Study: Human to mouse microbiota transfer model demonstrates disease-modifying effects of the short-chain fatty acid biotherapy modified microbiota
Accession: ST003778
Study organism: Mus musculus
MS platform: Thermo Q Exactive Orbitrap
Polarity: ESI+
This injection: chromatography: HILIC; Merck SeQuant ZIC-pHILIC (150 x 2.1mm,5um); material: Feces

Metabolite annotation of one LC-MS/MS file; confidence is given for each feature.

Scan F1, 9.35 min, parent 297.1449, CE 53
above 50% of base peak: 297.1451 [precursor]
20-50%: 84.0809 [C5H10N+]; 111.0442 [C6H7O2+]
5-20%: 67.0544 [C5H7+]; 69.0337 [C4H5O+]; 70.0653 [C4H8N+]; 83.0493 [C5H7O+]; 126.0552 [C6H8NO2+]; 130.0865 [C6H12NO2+]; 186.0767 [C8H12NO4+]
What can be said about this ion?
Ion formula C14H21N2O5+; adduct and structure open.

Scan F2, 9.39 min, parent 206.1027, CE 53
above 50% of base peak: 188.0923 [C8H14NO4+ loss of H2O]
20-50%: 60.0447 [C2H6NO+]
5-20%: 69.0337 [C4H5O+]; 72.0809 [C4H10N+]; 83.0493 [C5H7O+]; 111.0442 [C6H7O2+ loss of C2H9NO3]; 146.0815 [C6H12NO3+ loss of C2H4O2]; 164.0921 [C6H14NO4+ loss of C2H2O]; 189.0956; 206.1037 [precursor]
Annotation?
Ion formula C8H16NO5+; adduct and structure open.
Possible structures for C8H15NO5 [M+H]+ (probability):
- CC(=O)NCC1OC(CO)C(O)C1O, p=11%
- 1-Deoxy-N-acetylglucosamine, CC(=O)NC1COC(CO)C(O)C1O, p=10%
- CC(=O)NC1C(O)COC(CO)C1O, p=3%
- not listed, p=76%

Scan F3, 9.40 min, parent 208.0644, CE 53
above 50% of base peak: 144.0658 [C6H10NO3+ loss of CH4OS]
20-50%: 98.0602 [C5H8NO+]; 99.0442 [C5H7O2+]
5-20%: 68.0497 [C4H6N+]; 69.0337 [C4H5O+]; 74.0238 [C2H4NO2+]; 81.0336 [C5H5O+]; 110.0714; 145.0691; 166.0521
What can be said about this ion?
Ion C7H14NO4S+, likely [M+H]+ of C7H13NO4S; structure open. Class: Carboxylic acids and derivatives.
Possible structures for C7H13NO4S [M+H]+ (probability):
- N-Acetylmethionine sulfoxide, CC(=O)NC(CCS(C)=O)C(=O)O, p=18%
- not listed, p=82%

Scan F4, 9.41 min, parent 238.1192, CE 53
above 50% of base peak: 220.1086 [C11H14N3O2+ loss of H2O]; 238.1178 [precursor]
20-50%: 133.0638 [C7H7N3+•]; 158.0716 [C9H8N3+ loss of C2H8O3]; 202.0981 [C11H12N3O+ loss of 2 H2O]
5-20%: 157.0638 [C9H7N3+•]; 160.0872 [C9H10N3+ loss of C2H6O3]; 184.0874 [C11H10N3+ loss of 3 H2O]; 192.0788; 221.1123
What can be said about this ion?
Ion formula probably C11H16N3O3+.

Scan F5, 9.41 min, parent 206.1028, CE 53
above 50% of base peak: 188.0922 [C8H14NO4+ loss of H2O]
20-50%: 60.0447 [C2H6NO+]; 206.1034 [precursor]
5-20%: 69.0337 [C4H5O+]; 72.0809 [C4H10N+]; 83.0493 [C5H7O+]; 111.0442 [C6H7O2+ loss of C2H9NO3]; 146.0815 [C6H12NO3+ loss of C2H4O2]; 164.0921 [C6H14NO4+ loss of C2H2O]; 189.0955
Best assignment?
Ion C8H16NO5+, likely [M+H]+ of C8H15NO5; structure open. Class: Organooxygen compounds.
Possible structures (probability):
- 1-Deoxy-N-acetylglucosamine, CC(=O)NC1COC(CO)C(O)C1O as [M+H]+, p=24%
- N-(1,3,4,5,6-pentahydroxyhexan-2-yl)acetamide, CC(=O)NC(CO)C(O)C(O)C(O)CO as [M+H-H2O]+, p=8%
- CC(=O)NC1C(O)COC(CO)C1O as [M+H]+, p=7%
- CC(=O)NCC1OC(CO)C(O)C1O as [M+H]+, p=6%
- CC(=O)NC1COC(C(O)CO)C1O as [M+H]+, p=5%
- not listed, p=50%

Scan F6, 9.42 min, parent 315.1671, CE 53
above 50% of base peak: 70.0653 [C4H8N+]; 315.1659 [precursor]
20-50%: 210.1251
5-20%: 71.0493 [C4H7O+]; 84.0809 [C5H10N+]; 116.0708 [C5H10NO2+]; 158.0930 [C6H12N3O2+]; 273.1566 [C11H21N4O4+ loss of C2H2O]; 297.1507; 298.1277
Identity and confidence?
Ion formula C13H23N4O5+; adduct and structure open. Class: Carboxylic acids and derivatives.

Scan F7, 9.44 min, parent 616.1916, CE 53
above 50% of base peak: 181.0500 [C9H9O4+]
20-50%: 209.0814 [C11H13O4+]
5-20%: 65.0388 [C5H5+]; 167.0707 [C9H11O3+]; 182.0535
below 5%: 70.0653; 82.0415; 108.0208; 123.0079; 123.0442
What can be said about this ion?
Ion C26H34NO16+, likely [M+NH4]+ of C26H30O16; structure open.

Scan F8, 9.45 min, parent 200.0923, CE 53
above 50% of base peak: 164.0708 [C9H10NO2+ loss of 2 H2O]; 200.0915 [precursor]
20-50%: 111.0442 [C6H7O2+ loss of C3H7NO2]; 114.0664; 122.0602 [C7H8NO+ loss of C2H6O3]; 154.0978; 182.0813 [C9H12NO3+ loss of H2O]; 182.0934
5-20%: 65.0388 [C5H5+]; 126.0663
Identity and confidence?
Ion formula C9H14NO4+; adduct and structure open.

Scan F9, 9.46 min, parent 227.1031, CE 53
above 50% of base peak: 70.0653 [C4H8N+]; 84.0445 [C4H6NO+]; 116.0708 [C5H10NO2+]; 227.1030 [precursor]
20-50%: 100.1122
5-20%: 81.0336; 112.0507; 181.0978 [C9H13N2O2+ loss of CH2O2]; 184.0610; 209.0925 [C10H13N2O3+ loss of H2O]
What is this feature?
Tentative: PyroGlu-Pro (C10H14N2O4, [M+H]+), O=C1CCC(C(=O)N2CCCC2C(=O)O)N1, or a close isomer. Class: Organic acids and derivatives / Carboxylic acids and derivatives.

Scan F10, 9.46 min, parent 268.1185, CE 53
above 50% of base peak: 70.0653 [C4H8N+]
20-50%: 84.0809 [C5H10N+]; 268.1162 [precursor]
5-20%: 67.0544 [C5H7+]; 68.0496 [C4H6N+]; 96.0445 [C5H6NO+]; 126.0917 [C7H12NO+]; 130.0866 [C6H12NO2+]; 191.0819; 251.1042
Identity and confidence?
Level 4: C13H17NO5 | [M+H]+.

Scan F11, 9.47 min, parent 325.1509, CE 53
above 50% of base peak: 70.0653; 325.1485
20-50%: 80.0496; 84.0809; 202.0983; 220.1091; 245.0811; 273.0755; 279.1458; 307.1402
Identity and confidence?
Unknown.

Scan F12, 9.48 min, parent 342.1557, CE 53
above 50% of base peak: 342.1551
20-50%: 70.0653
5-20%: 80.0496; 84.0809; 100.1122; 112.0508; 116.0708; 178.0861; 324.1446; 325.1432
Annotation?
Unassigned.

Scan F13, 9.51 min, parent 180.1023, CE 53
above 50% of base peak: 180.1023 [precursor]
5-20%: 133.0525 [C8H7NO+•]
below 5%: 65.0388 [C5H5+]; 67.0544 [C5H7+]; 79.0544 [C6H7+]; 80.0496 [C5H6N+]; 91.0544 [C7H7+ loss of C3H7NO2]; 110.0604 [C6H8NO+ loss of C4H6O]; 147.0683 [C9H9NO+•]; 162.0914 [C10H12NO+ loss of H2O]
Annotation?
Ion formula C10H14NO2+; adduct and structure open.

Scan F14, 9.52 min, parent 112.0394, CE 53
above 50% of base peak: 68.0497 [C4H6N+ loss of CO2]
20-50%: 70.0289 [C3H4NO+ loss of C2H2O]; 70.0653; 86.0601; 86.0714; 96.0080 [C4H2NO2+ loss of CH4]
5-20%: 69.0337 [C4H5O+ loss of HNCO]; 72.0446; 96.0809; 104.0820
Which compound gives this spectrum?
Ion formula C5H6NO2+; adduct and structure open.
Possible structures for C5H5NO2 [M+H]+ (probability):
- N-Methylmaleimide, CN1C(=O)C=CC1=O, p=10%
- Pyrrole-2-carboxylic acid, O=C(O)c1ccc[nH]1, p=7%
- 5-methyl-1,3-oxazin-2-one, Cc1cnc(=O)oc1, p=5%
- not listed, p=78%

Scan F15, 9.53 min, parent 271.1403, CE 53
above 50% of base peak: 70.0653 [C4H8N+]; 271.1407 [precursor]
20-50%: 166.0978 [C8H12N3O+]; 229.1298 [C9H17N4O3+ loss of C2H2O]
5-20%: 71.0493 [C4H7O+]; 72.0809 [C4H10N+]; 114.0664 [C4H8N3O+]; 116.0707 [C5H10NO2+]; 158.0815 [C7H12NO3+]; 253.1313
Which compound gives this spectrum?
Ion formula C11H19N4O4+; adduct and structure open. Class: Carboxylic acids and derivatives.

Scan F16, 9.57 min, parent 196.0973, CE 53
above 50% of base peak: 196.0974 [precursor]
20-50%: 87.0442 [C4H7O2+]; 110.0602 [C6H8NO+ loss of C4H6O2]
5-20%: 112.0396 [C5H6NO2+ loss of C5H8O]; 146.0603 [C9H8NO+ loss of CH6O2]; 152.0573; 164.0708 [C9H10NO2+ loss of CH4O]; 178.0866 [C10H12NO2+ loss of H2O]; 179.0818; 181.0600
Annotation?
Ion formula C10H14NO3+; adduct and structure open.
Possible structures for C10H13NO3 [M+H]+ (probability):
- N-(4-hydroxyphenyl)-3-methoxypropanamide, COCCC(=O)Nc1ccc(O)cc1, p=10%
- not listed, p=90%

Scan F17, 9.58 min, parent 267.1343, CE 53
above 50% of base peak: 267.1344 [precursor]
20-50%: 70.0653 [C4H8N+]; 84.0809 [C5H10N+]
5-20%: 67.0544 [C5H7+]; 96.0445 [C5H6NO+]; 126.0917 [C7H12NO+]; 130.0865 [C6H12NO2+]
below 5%: 85.0650 [C5H9O+]; 172.0976 [C8H14NO3+ loss of C5H5NO]; 249.0869
Which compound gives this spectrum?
Ion formula C13H19N2O4+; adduct and structure open. Class: Carboxylic acids and derivatives.
Possible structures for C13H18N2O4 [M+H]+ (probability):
- CC(=O)NC(CCCCn1ccc(=O)cc1)C(=O)O (in silico), p=12%
- CC(=O)NC(CCCC[n+]1cccc(O)c1)C(=O)[O-] (in silico), p=3%
- not listed, p=85%

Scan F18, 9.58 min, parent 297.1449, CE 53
above 50% of base peak: 297.1452 [precursor]
20-50%: 84.0810 [C5H10N+]; 99.0442 [C5H7O2+]
5-20%: 67.0545 [C5H7+]; 69.0337 [C4H5O+]; 70.0653 [C4H8N+]; 111.0443 [C6H7O2+]; 126.0552 [C6H8NO2+]; 130.0865 [C6H12NO2+]; 243.0867
What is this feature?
Ion formula probably C14H21N2O5+.

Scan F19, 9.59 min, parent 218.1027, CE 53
above 50% of base peak: 200.0924 [C9H14NO4+ loss of H2O]
20-50%: 69.0337 [C4H5O+]; 70.0653 [C4H8N+]; 74.0602 [C3H8NO+]; 81.0337 [C5H5O+]; 83.0493 [C5H7O+]; 109.0763; 218.1033 [precursor]
5-20%: 111.0442 [C6H7O2+]; 199.1097
Best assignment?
Ion C9H16NO5+, likely [M+H]+ of C9H15NO5; structure open.

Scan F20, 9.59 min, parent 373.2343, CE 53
above 50% of base peak: 210.1494 [C12H20NO2+]; 337.2124 [C18H29N2O4+ loss of 2 H2O]; 355.2233 [C18H31N2O5+ loss of H2O]
20-50%: 70.0653 [C4H8N+]; 84.0810 [C5H10N+]; 100.1122 [C6H14N+]; 128.0708 [C6H10NO2+]; 182.1545 [C11H20NO+]; 228.1597 [C12H22NO3+]; 373.2342 [precursor]
What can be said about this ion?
Ion formula probably C18H33N2O6+.

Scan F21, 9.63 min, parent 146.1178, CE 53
above 50% of base peak: 100.0759 [C5H10NO+ loss of C2H6O]; 100.1122 [C6H14N+ loss of CH2O2]
20-50%: 146.1179 [precursor]
5-20%: 82.0653 [C5H8N+ loss of C2H8O2]; 85.0887; 99.0999; 101.1155; 121.9664
below 5%: 70.0653 [C4H8N+ loss of C3H8O2]; 123.9647
Which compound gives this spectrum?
Ion formula C7H16NO2+; adduct and structure open. Class: Carboxylic acids and derivatives.

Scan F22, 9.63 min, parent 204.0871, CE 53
above 50% of base peak: 60.0447 [C2H6NO+]; 72.0810 [C4H10N+]; 84.0446 [C4H6NO+]; 186.0767 [C8H12NO4+ loss of H2O]
20-50%: 68.0497 [C4H6N+]; 118.0865 [C5H12NO2+ loss of C3H2O3]; 127.0393 [C6H7O3+ loss of C2H7NO2]; 130.0502 [C5H8NO3+ loss of C3H6O2]; 142.0503 [C6H8NO3+ loss of C2H6O2]; 204.0880 [precursor]
What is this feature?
Ion formula C8H14NO5+; adduct and structure open.

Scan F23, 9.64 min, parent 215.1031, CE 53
above 50% of base peak: 179.0820 [C9H11N2O2+ loss of 2 H2O]; 197.0926 [C9H13N2O3+ loss of H2O]; 215.1031 [precursor]
20-50%: 72.0809 [C4H10N+]; 107.0605 [C6H7N2+]; 133.0763 [C8H9N2+ loss of CH6O4]; 137.0712 [C7H9N2O+ loss of C2H6O3]; 161.0712 [C9H9N2O+ loss of 3 H2O]
5-20%: 94.0527 [C5H6N2+•]; 151.0869 [C8H11N2O+ loss of CH2O2 + H2O]
Identity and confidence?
Ion C9H15N2O4+, likely [M+H]+ of C9H14N2O4; structure open.

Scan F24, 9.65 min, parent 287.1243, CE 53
above 50% of base peak: 287.1244 [precursor]
20-50%: 70.0653 [C4H8N+]; 269.1134 [C12H17N2O5+ loss of H2O]
5-20%: 84.0809 [C5H10N+]; 94.0653 [C6H8N+]; 126.0552 [C6H8NO2+]; 191.0820 [C10H11N2O2+ loss of C2H8O4]; 198.1129 [C10H16NO3+ loss of C2H3NO3]; 209.0930 [C10H13N2O3+ loss of C2H6O3]; 270.0946
Best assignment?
Ion formula probably C12H19N2O6+.

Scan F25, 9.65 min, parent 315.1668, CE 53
above 50% of base peak: 315.1664 [precursor]
20-50%: 70.0653 [C4H8N+]; 210.1246 [C10H16N3O2+]
5-20%: 71.0493 [C4H7O+]; 84.0809 [C5H10N+]; 116.0709 [C5H10NO2+]; 158.0930 [C6H12N3O2+]; 273.1563 [C11H21N4O4+ loss of C2H2O]; 297.1543
below 5%: 158.0814 [C7H12NO3+]
Which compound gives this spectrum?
Ion formula C13H23N4O5+; adduct and structure open. Class: Carboxylic acids and derivatives.

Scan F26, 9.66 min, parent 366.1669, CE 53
above 50% of base peak: 68.0497 [C4H6N+]; 142.0502 [C6H8NO3+]; 366.1664 [precursor]
20-50%: 70.0653 [C4H8N+]; 84.0446 [C4H6NO+]; 84.0809 [C5H10N+]; 114.0552 [C5H8NO2+]; 320.1610 [C16H22N3O4+ loss of CH2O2]
5-20%: 170.0452 [C7H8NO4+]; 349.1467
Best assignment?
C17H24N3O6+ fits the precursor and fragments; [M+H]+ of C17H23N3O6. Structure not assigned.

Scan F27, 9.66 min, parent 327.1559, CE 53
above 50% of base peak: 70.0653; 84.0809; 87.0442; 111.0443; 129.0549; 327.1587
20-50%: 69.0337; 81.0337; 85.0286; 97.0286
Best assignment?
Unknown.

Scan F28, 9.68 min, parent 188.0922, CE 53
above 50% of base peak: 142.0866 [C7H12NO2+ loss of CH2O2]; 188.0925 [precursor]
20-50%: 70.0653 [C4H8N+]; 98.0602 [C5H8NO+ loss of C3H6O3]; 146.0815 [C6H12NO3+ loss of C2H2O]; 170.0816 [C8H12NO3+ loss of H2O]
5-20%: 82.0653 [C5H8N+]; 84.0446 [C4H6NO+]; 110.0603 [C6H8NO+ loss of C2H6O3]; 113.0347
Annotation?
Ion formula C8H14NO4+; adduct and structure open.

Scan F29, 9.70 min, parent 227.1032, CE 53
above 50% of base peak: 70.0653 [C4H8N+]; 84.0446 [C4H6NO+]; 116.0708 [C5H10NO2+]; 227.1029 [precursor]
20-50%: 81.0337; 100.1122; 209.0927 [C10H13N2O3+ loss of H2O]
5-20%: 84.0809 [C5H10N+]; 110.0713; 181.0976 [C9H13N2O2+ loss of CH2O2]
Identity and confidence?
C10H14N2O4, [M+H]+: PyroGlu-Pro or an isomer (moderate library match). O=C1CCC(C(=O)N2CCCC2C(=O)O)N1. (Organic acids and derivatives > Carboxylic acids and derivatives)

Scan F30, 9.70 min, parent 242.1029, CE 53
above 50% of base peak: 224.0918 [C11H14NO4+ loss of H2O]; 242.1036 [precursor]
20-50%: 65.0388 [C5H5+]; 70.0653 [C4H8N+]; 180.1024 [C10H14NO2+ loss of CH2O3]
5-20%: 68.0496 [C4H6N+]; 111.0442 [C6H7O2+]; 114.0549 [C5H8NO2+]; 114.0662; 225.0954
Annotation?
Ion C11H16NO5+, likely [M+H]+ of C11H15NO5; structure open. Class: Carboxylic acids and derivatives.

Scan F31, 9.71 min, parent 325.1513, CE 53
above 50% of base peak: 70.0653 [C4H8N+]; 84.0809 [C5H10N+]; 307.1400 [C14H19N4O4+ loss of H2O]
20-50%: 80.0497 [C5H6N+]; 108.0446 [C6H6NO+]; 129.0548 [C6H9O3+]; 202.0983 [C11H12N3O+]
5-20%: 116.0708 [C5H10NO2+]; 127.0393 [C6H7O3+]; 265.1305 [C12H17N4O3+ loss of C2H4O2]
Annotation?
Ion formula probably C14H21N4O5+.

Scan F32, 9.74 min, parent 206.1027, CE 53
above 50% of base peak: 188.0923 [C8H14NO4+ loss of H2O]
20-50%: 146.0815 [C6H12NO3+ loss of C2H4O2]; 206.1031 [precursor]
5-20%: 60.0440 [C2H6NO+]; 69.0330 [C4H5O+]; 72.0802 [C4H10N+]; 111.0442 [C6H7O2+ loss of C2H9NO3]; 120.0810; 164.0921 [C6H14NO4+ loss of C2H2O]; 189.0958
Annotation?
Ion C8H16NO5+, likely [M+H]+ of C8H15NO5; structure open. Class: Organooxygen compounds.
Possible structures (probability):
- 1-Deoxy-N-acetylglucosamine, CC(=O)NC1COC(CO)C(O)C1O as [M+H]+, p=24%
- N-(1,3,4,5,6-pentahydroxyhexan-2-yl)acetamide, CC(=O)NC(CO)C(O)C(O)C(O)CO as [M+H-H2O]+, p=8%
- CC(=O)NC1C(O)COC(CO)C1O as [M+H]+, p=7%
- CC(=O)NCC1OC(CO)C(O)C1O as [M+H]+, p=6%
- CC(=O)NC1COC(C(O)CO)C1O as [M+H]+, p=5%
- not listed, p=50%

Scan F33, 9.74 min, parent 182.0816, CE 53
above 50% of base peak: 182.0816 [precursor]
20-50%: 96.0445 [C5H6NO+ loss of C4H6O2]; 110.0602 [C6H8NO+ loss of C3H4O2]
5-20%: 87.0442 [C4H7O2+ loss of C5H5NO]; 94.0653 [C6H8N+ loss of C3H4O3]; 95.0605; 110.0715; 150.0554 [C8H8NO2+ loss of CH4O]; 152.0709 [C8H10NO2+ loss of CH2O]; 165.0662
Identity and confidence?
Ion formula C9H12NO3+; adduct and structure open.

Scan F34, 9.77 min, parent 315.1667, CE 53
above 50% of base peak: 315.1664 [precursor]
20-50%: 70.0653 [C4H8N+]; 210.1245 [C10H16N3O2+]
5-20%: 71.0493 [C4H7O+]; 84.0809 [C5H10N+]; 116.0708 [C5H10NO2+]; 158.0930 [C6H12N3O2+]; 273.1566 [C11H21N4O4+ loss of C2H2O]; 297.1560 [C13H21N4O4+ loss of H2O]
below 5%: 72.0810 [C4H10N+]
Annotation?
Ion formula C13H23N4O5+; adduct and structure open. Class: Carboxylic acids and derivatives.

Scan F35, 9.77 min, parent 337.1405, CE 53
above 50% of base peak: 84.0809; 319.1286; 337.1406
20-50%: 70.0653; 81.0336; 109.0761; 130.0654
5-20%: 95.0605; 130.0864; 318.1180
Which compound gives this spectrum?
No annotation.

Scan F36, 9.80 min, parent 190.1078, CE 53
above 50% of base peak: 144.1022 [C7H14NO2+ loss of CH2O2]; 190.1082 [precursor]
20-50%: 68.0497 [C4H6N+]; 98.0966 [C6H12N+ loss of C2H4O4]; 130.0866 [C6H12NO2+ loss of C2H4O2]
5-20%: 70.0653 [C4H8N+]; 84.0809 [C5H10N+]; 94.0653 [C6H8N+ loss of C2H8O4]; 112.0759 [C6H10NO+ loss of C2H6O3]; 148.0971 [C6H14NO3+ loss of C2H2O]
Annotation?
Ion formula C8H16NO4+; adduct and structure open. Class: Carboxylic acids and derivatives.

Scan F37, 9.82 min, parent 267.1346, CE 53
above 50% of base peak: 267.1346 [precursor]
20-50%: 84.0809 [C5H10N+]; 96.0446 [C5H6NO+]
5-20%: 67.0545 [C5H7+]; 70.0653 [C4H8N+]; 126.0917 [C7H12NO+]; 130.0866 [C6H12NO2+]
below 5%: 85.0649 [C5H9O+]; 86.0965 [C5H12N+]; 200.0822
Identity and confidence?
Ion C13H19N2O4+, likely [M+H]+ of C13H18N2O4; structure open.

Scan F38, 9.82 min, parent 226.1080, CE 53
above 50% of base peak: 70.0653 [C4H8N+]; 84.0446 [C4H6NO+]; 116.0708 [C5H10NO2+]; 226.1075 [precursor]
20-50%: 100.1122
5-20%: 84.0810 [C5H10N+]; 96.0445 [C5H6NO+]; 181.0977; 209.0925; 209.1655
What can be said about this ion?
Ion C11H16NO4+, likely [M+H]+ of C11H15NO4; structure open.
